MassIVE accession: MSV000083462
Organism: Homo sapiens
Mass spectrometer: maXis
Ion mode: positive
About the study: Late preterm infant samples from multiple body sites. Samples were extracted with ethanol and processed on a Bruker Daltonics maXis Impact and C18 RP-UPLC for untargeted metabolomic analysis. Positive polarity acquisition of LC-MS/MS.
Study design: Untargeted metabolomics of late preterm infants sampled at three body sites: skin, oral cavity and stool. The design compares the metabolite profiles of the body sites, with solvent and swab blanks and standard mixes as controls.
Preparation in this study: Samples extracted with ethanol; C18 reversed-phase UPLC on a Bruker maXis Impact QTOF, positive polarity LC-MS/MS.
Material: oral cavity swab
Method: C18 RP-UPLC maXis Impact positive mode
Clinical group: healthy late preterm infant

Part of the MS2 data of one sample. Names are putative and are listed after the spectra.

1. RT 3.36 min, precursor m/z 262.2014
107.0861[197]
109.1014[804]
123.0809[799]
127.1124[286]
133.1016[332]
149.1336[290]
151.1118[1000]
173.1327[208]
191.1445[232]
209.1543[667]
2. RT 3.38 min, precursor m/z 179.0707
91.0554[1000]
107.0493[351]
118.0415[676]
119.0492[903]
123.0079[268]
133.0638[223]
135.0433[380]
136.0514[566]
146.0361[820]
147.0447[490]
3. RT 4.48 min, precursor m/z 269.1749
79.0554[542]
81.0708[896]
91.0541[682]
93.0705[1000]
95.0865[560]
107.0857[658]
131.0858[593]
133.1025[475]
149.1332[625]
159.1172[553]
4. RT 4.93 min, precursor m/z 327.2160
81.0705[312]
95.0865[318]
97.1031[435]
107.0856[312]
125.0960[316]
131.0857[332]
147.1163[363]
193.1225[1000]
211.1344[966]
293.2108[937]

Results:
1 (262.2014): Ion C13H28NO4+, likely [M+NH4]+ of C13H24O4; structure open.
2 (179.0707): Ion C10H11O3+, likely [M+H]+ of C10H10O3; structure open.
Chance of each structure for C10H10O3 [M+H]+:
- Coniferyl aldehyde, COc1cc(C=CC=O)ccc1O: 0.15
- 3-(3-hydroxy-4-methoxyphenyl)prop-2-enal, COc1ccc(C=CC=O)cc1O: 0.14
- 3-(2-hydroxy-3-methoxyphenyl)prop-2-enal, COc1cccc(C=CC=O)c1O: 0.05
- 3-(3-hydroxy-2-methoxyphenyl)prop-2-enal, COc1c(O)cccc1C=CC=O: 0.04
- something else: 0.62
3 (269.1749): Composition C15H25O4+; not identified further.
4 (327.2160): Ion C18H31O5+, likely [M+H]+ of C18H30O5; structure open.
